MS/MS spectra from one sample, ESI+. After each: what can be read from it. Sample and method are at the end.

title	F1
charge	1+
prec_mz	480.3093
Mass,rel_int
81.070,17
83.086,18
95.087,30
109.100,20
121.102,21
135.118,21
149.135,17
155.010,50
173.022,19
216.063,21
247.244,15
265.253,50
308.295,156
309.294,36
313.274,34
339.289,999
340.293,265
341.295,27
Fragments are those of a lysophosphatidylethanolamine. Mass fits LPE 18:1, C23H46NO7P, as [M+H]+. Observed at 428 s.
Annotated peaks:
  m/z 339.289 C21H39O3+
  m/z 308.295 C20H38NO+
  m/z 265.253 C18H33O+
  m/z 155.010 C3H8O5P+

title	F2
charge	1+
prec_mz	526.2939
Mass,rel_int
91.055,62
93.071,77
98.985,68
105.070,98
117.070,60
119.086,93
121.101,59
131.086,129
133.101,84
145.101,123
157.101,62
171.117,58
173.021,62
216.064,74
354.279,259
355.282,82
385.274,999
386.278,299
Lipid: LPE 22:6 (C27H44NO7P, [M+H]+). Observed at 409 s.
Annotated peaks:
  m/z 385.274 C25H37O3+
  m/z 354.279 C24H36NO+
  m/z 216.064 C5H15NO6P+
  m/z 173.021 C3H10O6P+
  m/z 171.117 C13H15+
  m/z 157.101 C12H13+
  m/z 145.101 C11H13+
  m/z 133.101 C10H13+
  m/z 131.086 C10H11+
  m/z 121.101 C9H13+
  m/z 119.086 C9H11+
  m/z 117.070 C9H9+
  m/z 105.070 C8H9+
  m/z 98.985 H4O4P+
  m/z 93.071 C7H9+
  m/z 91.055 C7H7+

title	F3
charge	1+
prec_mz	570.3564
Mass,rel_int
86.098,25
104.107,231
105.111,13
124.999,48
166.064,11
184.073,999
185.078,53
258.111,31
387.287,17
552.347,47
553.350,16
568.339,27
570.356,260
Fragments are those of a lysophosphatidylcholine. Mass fits LPC 22:5, C30H52NO7P, as [M+H]+. Observed at 419 s.
Annotated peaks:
  m/z 570.356 precursor
  m/z 552.347 C30H51NO6P+
  m/z 124.999 C2H6O4P+
  m/z 104.107 C5H14NO+

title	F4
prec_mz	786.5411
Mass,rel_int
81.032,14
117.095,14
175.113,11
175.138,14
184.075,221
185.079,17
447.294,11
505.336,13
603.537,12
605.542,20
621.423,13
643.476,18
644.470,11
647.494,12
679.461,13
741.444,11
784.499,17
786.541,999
No annotation. Observed at 607 s.

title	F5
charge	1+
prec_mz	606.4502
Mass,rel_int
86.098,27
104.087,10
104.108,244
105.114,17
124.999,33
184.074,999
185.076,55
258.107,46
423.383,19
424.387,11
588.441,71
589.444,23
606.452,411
lysophosphatidylcholine; LPC 24:1; C32H64NO7P; [M+H]+. Observed at 546 s.
Annotated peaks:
  m/z 606.452 precursor
  m/z 588.441 C32H63NO6P+

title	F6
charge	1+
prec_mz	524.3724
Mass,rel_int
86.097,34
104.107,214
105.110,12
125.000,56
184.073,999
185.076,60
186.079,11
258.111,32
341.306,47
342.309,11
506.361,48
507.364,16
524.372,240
lysophosphatidylcholine; LPC 18:0; C26H54NO7P; [M+H]+. Observed at 459 s.
Annotated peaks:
  m/z 524.372 precursor
  m/z 506.361 C26H53NO6P+
  m/z 341.306 C21H41O3+
  m/z 125.000 C2H6O4P+
  m/z 104.107 C5H14NO+

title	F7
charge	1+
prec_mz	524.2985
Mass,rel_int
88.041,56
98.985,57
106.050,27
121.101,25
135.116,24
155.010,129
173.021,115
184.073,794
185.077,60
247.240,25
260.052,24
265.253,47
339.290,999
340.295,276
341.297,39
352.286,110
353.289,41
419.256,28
[M+H]+ of LPS 18:1, C24H46NO9P. Observed at 423 s.
Annotated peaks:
  m/z 352.286 C21H38NO3+
  m/z 339.290 C21H39O3+
  m/z 265.253 C18H33O+
  m/z 173.021 C3H10O6P+
  m/z 155.010 C3H8O5P+
  m/z 98.985 H4O4P+

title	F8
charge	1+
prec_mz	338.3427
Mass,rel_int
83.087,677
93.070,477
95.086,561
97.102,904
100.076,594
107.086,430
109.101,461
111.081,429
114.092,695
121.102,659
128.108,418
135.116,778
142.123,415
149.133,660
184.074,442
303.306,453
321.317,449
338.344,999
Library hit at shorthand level: FA 22:1 amide | C22H43NO | [M+H]+. Observed at 585 s.
Annotated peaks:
  m/z 338.344 precursor
  m/z 321.317 C22H41O+
  m/z 303.306 C22H39+
  m/z 149.133 C11H17+
  m/z 142.123 C8H16NO+
  m/z 135.116 C10H15+
  m/z 128.108 C7H14NO+
  m/z 121.102 C9H13+
  m/z 114.092 C6H12NO+
  m/z 111.081 C7H11O+
  m/z 109.101 C8H13+
  m/z 107.086 C8H11+
  m/z 100.076 C5H10NO+
  m/z 97.102 C7H13+
  m/z 95.086 C7H11+
  m/z 93.070 C7H9+

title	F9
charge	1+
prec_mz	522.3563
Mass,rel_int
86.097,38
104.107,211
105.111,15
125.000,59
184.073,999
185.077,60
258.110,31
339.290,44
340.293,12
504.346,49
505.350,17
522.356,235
lysophosphatidylcholine; LPC 18:1; C26H52NO7P; [M+H]+. Double-bond position and branching are not determined. Observed at 431 s.
Annotated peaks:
  m/z 522.356 precursor
  m/z 504.346 C26H51NO6P+
  m/z 339.290 C21H39O3+
  m/z 125.000 C2H6O4P+
  m/z 104.107 C5H14NO+

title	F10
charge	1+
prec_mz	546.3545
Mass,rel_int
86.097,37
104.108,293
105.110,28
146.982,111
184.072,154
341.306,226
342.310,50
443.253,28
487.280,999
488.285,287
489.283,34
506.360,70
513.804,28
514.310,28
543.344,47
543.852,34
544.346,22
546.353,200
[M+Na]+ of C26H54NO7P. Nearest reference: LPC 18:0; the fit is partial. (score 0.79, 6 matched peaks). Observed at 460 s.
Annotated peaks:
  m/z 487.280 C23H45NaO7P+
  m/z 341.306 C21H41O3+
  m/z 146.982 C2H5NaO4P+
  m/z 104.108 C5H14NO+
  m/z 86.097 C5H12N+

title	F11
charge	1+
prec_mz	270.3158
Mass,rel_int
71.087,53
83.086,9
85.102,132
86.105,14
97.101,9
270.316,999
Ion formula C18H40N+; adduct and structure open. Class: Organonitrogen compounds. Observed at 469 s.
Annotated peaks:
  m/z 270.316 precursor
  m/z 97.101 C7H13+
  m/z 85.102 C6H13+
  m/z 83.086 C6H11+

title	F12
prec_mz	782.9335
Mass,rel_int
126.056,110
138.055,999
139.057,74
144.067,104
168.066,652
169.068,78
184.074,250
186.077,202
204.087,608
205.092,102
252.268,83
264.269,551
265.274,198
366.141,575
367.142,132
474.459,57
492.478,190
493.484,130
No confident match or formula. Observed at 526 s.

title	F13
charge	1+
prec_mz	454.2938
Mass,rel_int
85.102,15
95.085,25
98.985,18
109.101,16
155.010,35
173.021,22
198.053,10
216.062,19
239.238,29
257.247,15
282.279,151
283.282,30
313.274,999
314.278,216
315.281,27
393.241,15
[M+H]+ of LPE 16:0, C21H44NO7P (rule-based lipid annotation). Observed at 418 s.
Annotated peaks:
  m/z 313.274 C19H37O3+
  m/z 282.279 C18H36NO+

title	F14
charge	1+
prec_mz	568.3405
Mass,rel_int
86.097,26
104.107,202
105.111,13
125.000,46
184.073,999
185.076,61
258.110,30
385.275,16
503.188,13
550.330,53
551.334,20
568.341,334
LPC 22:6, C30H50NO7P, [M+H]+; lysophosphatidylcholine by its class-specific fragments. Observed at 409 s.
Annotated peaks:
  m/z 568.341 precursor
  m/z 550.330 C30H49NO6P+
  m/z 125.000 C2H6O4P+
  m/z 104.107 C5H14NO+

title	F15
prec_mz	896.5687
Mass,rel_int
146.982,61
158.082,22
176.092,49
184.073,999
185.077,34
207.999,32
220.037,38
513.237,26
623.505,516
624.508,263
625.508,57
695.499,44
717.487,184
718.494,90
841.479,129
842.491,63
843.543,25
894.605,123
Unassigned. Observed at 625 s.

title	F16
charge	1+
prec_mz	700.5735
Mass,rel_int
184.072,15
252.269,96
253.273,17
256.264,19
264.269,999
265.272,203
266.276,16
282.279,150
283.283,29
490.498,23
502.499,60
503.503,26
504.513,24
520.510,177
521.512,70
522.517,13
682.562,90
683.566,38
Head-group and chain ions give hexosylceramide: HexCer 18:1;O2/16:0, C40H77NO8, [M+H]+. Double-bond positions are not determined. Observed at 628 s.
Annotated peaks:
  m/z 682.562 C40H76NO7+
  m/z 520.510 C34H66NO2+
  m/z 502.499 C34H64NO+
  m/z 282.279 C18H36NO+
  m/z 264.269 C18H34N+
  m/z 252.269 C17H34N+

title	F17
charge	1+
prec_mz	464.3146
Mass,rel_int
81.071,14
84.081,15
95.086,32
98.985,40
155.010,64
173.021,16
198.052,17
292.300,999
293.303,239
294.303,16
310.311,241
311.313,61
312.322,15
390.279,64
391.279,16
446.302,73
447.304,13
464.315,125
Ion C23H47NO6P+, likely [M+H]+ of C23H46NO6P; structure open. Class: Glycerophospholipids. Observed at 439 s.
Candidates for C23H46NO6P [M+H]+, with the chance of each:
  CCCCCC=CCC=CCCCCCCCCNCCOP(=O)(O)OCC(O)CO (in silico) 0.13
  none of these 0.87
Annotated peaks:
  m/z 464.315 precursor
  m/z 446.302 C23H45NO5P+
  m/z 390.279 C20H41NO4P+
  m/z 310.311 C20H40NO+
  m/z 292.300 C20H38N+
  m/z 155.010 C3H8O5P+

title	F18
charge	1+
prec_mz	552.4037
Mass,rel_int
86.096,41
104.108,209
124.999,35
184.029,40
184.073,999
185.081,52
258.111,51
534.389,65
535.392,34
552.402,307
[M+H]+ of LPC 20:0, C28H58NO7P (rule-based lipid annotation). Branching and the place of the chain on the backbone are not determined. Observed at 499 s.
Annotated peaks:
  m/z 552.402 precursor
  m/z 258.111 C8H21NO6P+
  m/z 185.081 C9H13O4+
  m/z 104.108 C5H14NO+
  m/z 86.096 C5H12N+

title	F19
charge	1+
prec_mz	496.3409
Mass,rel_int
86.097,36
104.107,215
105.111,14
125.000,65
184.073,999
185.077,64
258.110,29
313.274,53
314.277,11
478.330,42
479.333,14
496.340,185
lysophosphatidylcholine; LPC 16:0; C24H50NO7P; [M+H]+. Observed at 421 s.
Annotated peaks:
  m/z 496.340 precursor
  m/z 478.330 C24H49NO6P+
  m/z 313.274 C19H37O3+
  m/z 125.000 C2H6O4P+
  m/z 104.107 C5H14NO+

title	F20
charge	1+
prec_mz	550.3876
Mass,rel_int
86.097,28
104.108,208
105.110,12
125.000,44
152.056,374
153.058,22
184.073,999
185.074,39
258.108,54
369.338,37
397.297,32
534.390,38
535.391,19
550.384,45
LPC 20:1, C28H56NO7P, [M+H]+; lysophosphatidylcholine by its class-specific fragments. Observed at 470 s.
Annotated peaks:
  m/z 550.384 precursor
  m/z 125.000 C2H6O4P+
  m/z 104.108 C5H14NO+

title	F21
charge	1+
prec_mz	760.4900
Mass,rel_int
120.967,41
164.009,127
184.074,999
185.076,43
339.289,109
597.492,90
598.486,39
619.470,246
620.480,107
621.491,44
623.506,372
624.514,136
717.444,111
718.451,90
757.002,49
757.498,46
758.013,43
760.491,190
Ion formula C41H72NNaO8P+; adduct and structure open. Another ion of the same compound would help confirm this. Observed at 635 s.
Annotated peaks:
  m/z 760.491 precursor
  m/z 717.444 C39H67NaO8P+
  m/z 624.514 C37H71NO4P+
  m/z 623.506 C37H70NO4P+•
  m/z 164.009 C2H8NNaO4P+

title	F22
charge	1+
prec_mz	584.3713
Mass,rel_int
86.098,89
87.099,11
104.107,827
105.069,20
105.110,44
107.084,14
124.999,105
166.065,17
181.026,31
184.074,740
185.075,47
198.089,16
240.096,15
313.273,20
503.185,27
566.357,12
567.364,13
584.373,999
[M+H]+ of LPC 23:5, C31H54NO7P (rule-based lipid annotation). The chain is known only by its carbons and double bonds. Observed at 407 s.
Annotated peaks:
  m/z 584.373 precursor
  m/z 124.999 C2H6O4P+
  m/z 104.107 C5H14NO+

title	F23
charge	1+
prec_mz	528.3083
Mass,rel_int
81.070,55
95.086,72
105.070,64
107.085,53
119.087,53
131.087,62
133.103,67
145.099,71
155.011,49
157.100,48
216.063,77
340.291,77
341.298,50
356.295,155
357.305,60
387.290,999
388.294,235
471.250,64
Lipid: LPE 22:5 (C27H46NO7P, [M+H]+). Observed at 417 s.
Annotated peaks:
  m/z 471.250 C24H40O7P+
  m/z 387.290 C25H39O3+
  m/z 356.295 C24H38NO+
  m/z 216.063 C5H15NO6P+
  m/z 155.011 C3H8O5P+
  m/z 131.087 C10H11+
  m/z 119.087 C9H11+
  m/z 107.085 C8H11+
  m/z 105.070 C8H9+
  m/z 95.086 C7H11+
  m/z 81.070 C6H9+

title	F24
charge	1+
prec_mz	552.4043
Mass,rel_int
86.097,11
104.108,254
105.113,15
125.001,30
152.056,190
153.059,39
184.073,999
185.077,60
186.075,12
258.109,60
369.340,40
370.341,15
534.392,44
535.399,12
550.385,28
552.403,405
[M+H]+ of LPC 20:0, C28H58NO7P (rule-based lipid annotation). Observed at 471 s.
Annotated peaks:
  m/z 552.403 precursor
  m/z 534.392 C28H57NO6P+
  m/z 258.109 C8H21NO6P+
  m/z 104.108 C5H14NO+

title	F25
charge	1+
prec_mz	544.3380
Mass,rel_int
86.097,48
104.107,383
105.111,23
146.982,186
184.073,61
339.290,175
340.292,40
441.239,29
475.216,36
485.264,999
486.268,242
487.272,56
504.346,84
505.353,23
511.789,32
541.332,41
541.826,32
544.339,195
[M+Na]+ of C26H52NO7P. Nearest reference: LPC 18:1; the fit is partial. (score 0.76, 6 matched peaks). Observed at 432 s.
Annotated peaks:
  m/z 485.264 C23H43NaO7P+
  m/z 441.239 C21H39NaO6P+
  m/z 339.290 C21H39O3+
  m/z 146.982 C2H5NaO4P+
  m/z 104.107 C5H14NO+
  m/z 86.097 C5H12N+

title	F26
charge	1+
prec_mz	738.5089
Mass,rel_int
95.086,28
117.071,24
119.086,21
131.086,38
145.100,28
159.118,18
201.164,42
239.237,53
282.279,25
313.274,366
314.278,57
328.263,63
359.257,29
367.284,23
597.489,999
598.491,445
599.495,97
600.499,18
PE 36:5, C41H72NO8P, [M+H]+; phosphatidylethanolamine by its class-specific fragments. Observed at 631 s.
Annotated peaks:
  m/z 597.489 C39H65O4+
  m/z 328.263 C22H34NO+
  m/z 313.274 C19H37O3+
  m/z 239.237 C16H31O+
  m/z 201.164 C15H21+

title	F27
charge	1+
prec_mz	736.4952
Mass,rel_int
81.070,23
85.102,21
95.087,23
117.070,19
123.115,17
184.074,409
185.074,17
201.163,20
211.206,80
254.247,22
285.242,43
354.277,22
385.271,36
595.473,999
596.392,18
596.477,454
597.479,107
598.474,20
Ion formula C41H71NO8P+; adduct and structure open. Observed at 604 s.
Annotated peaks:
  m/z 595.473 C39H63O4+
  m/z 285.242 C17H33O3+
  m/z 211.206 C14H27O+

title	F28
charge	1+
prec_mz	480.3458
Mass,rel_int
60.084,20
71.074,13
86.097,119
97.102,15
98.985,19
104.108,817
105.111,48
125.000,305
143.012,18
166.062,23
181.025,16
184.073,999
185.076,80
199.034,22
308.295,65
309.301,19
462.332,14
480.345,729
Ion C24H51NO6P+, likely [M+H]+ of C24H50NO6P; structure open. Observed at 415 s.
Annotated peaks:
  m/z 480.345 precursor
  m/z 308.295 C20H38NO+
  m/z 125.000 C2H6O4P+
  m/z 104.108 C5H14NO+
  m/z 86.097 C5H12N+

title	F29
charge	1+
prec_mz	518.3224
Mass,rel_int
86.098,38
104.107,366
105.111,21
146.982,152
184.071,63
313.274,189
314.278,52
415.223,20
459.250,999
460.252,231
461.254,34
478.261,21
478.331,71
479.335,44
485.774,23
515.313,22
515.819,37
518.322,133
Level 3: C24H50NO7P | [M+Na]+ | LPC 16:0 or isomer. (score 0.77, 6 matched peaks). Observed at 422 s.
Annotated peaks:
  m/z 459.250 C21H41NaO7P+
  m/z 415.223 C19H37NaO6P+
  m/z 313.274 C19H37O3+
  m/z 146.982 C2H5NaO4P+
  m/z 104.107 C5H14NO+

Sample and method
Source given for the study: food metagenome
Instrument: maXis
Setting: solid material, frozen
Material: Smelt_raw
Extract: ethanol-water (19:1)
Method: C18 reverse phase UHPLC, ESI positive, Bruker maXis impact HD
Project: GFOP - Food - Beverage - Data set 1
Keywords: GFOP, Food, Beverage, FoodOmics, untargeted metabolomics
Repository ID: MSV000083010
